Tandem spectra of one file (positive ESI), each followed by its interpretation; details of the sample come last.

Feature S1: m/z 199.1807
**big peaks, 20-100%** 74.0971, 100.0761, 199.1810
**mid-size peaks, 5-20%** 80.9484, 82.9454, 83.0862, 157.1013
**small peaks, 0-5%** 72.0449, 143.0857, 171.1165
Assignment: Likely formula C11H22N2O ([M+H]+, ion C11H23N2O+). Class: Organic carbonic acids and derivatives. Retention 10.2 min.
Chance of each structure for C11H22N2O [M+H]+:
- 3-cyclohexyl-1,1-diethylurea, CCN(CC)C(=O)NC1CCCCC1: 0.20
- other: 0.80
Peak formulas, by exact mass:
- 199.1810 = C11H23N2O+ precursor
- 100.0761 = C5H10NO+ loss of C6H13N
- 83.0862 = C6H11+ loss of C5H12N2O
- 74.0971 = C4H12N+ loss of C7H11NO
- 72.0449 = C3H6NO+ loss of C8H17N

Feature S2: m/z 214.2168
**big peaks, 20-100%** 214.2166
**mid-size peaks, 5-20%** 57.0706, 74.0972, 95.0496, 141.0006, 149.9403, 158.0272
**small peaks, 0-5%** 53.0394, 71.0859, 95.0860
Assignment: Likely formula C13H27NO ([M+H]+, ion C13H28NO+). Class: Fatty Acyls. Retention 9.9 min.
Peak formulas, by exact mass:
- 214.2166 = C13H28NO+ precursor
- 95.0860 = C7H11+ loss of C6H17NO
- 74.0972 = C4H12N+ loss of C9H16O
- 71.0859 = C5H11+ loss of C8H17NO
- 57.0706 = C4H9+ loss of C9H19NO
- 53.0394 = C4H5+ loss of C9H23NO

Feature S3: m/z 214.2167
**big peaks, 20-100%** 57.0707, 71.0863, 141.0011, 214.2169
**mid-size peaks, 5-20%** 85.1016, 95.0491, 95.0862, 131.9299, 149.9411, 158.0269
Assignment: Composition C13H28NO+; not identified further. Retention 10.2 min.
Peak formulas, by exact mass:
- 214.2169 = C13H28NO+ precursor
- 95.0862 = C7H11+ loss of C6H17NO
- 85.1016 = C6H13+ loss of C7H15NO
- 71.0863 = C5H11+ loss of C8H17NO
- 57.0707 = C4H9+ loss of C9H19NO

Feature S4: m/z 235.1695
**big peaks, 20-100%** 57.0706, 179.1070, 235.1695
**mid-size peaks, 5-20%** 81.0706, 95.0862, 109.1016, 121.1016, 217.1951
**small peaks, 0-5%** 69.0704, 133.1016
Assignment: Likely formula C15H22O2 ([M+H]+, ion C15H23O2+). Retention 10.2 min.
Chance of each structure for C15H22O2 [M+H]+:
- 3,5-Ditert-butyl-4-hydroxybenzaldehyde, CC(C)(C)c1cc(C=O)cc(C(C)(C)C)c1O: 0.22
- 3,5-Di-tert-butylsalicylaldehyde, CC(C)(C)c1cc(C=O)c(O)c(C(C)(C)C)c1: 0.13
- 3,5-Di-tert-butylbenzoic acid, CC(C)(C)c1cc(C(=O)O)cc(C(C)(C)C)c1: 0.04
- other: 0.61
Peak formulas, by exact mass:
- 235.1695 = C15H23O2+ precursor
- 179.1070 = C11H15O2+ loss of C4H8
- 133.1016 = C10H13+ loss of C5H10O2
- 121.1016 = C9H13+ loss of C6H10O2
- 109.1016 = C8H13+ loss of C7H10O2
- 95.0862 = C7H11+ loss of C8H12O2
- 81.0706 = C6H9+ loss of C9H14O2
- 69.0704 = C5H9+ loss of C10H14O2
- 57.0706 = C4H9+ loss of C11H14O2

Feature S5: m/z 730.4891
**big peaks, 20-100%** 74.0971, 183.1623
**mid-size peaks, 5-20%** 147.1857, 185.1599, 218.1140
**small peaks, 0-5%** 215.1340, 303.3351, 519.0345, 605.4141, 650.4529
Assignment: Unassigned. Retention 10.1 min.

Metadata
Source given for the study: environmental samples
Instrument: Q Exactive HF
Preparation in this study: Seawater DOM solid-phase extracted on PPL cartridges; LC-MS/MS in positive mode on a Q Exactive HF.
Material: seawater dissolved organic matter
Extract: PPL solid-phase extraction
Method: LC-MS/MS positive mode, Q Exactive HF
Setting: ocean cast 12
Dataset: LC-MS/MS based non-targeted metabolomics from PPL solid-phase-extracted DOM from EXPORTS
Keywords: DOM, LC-MS/MS
Accession: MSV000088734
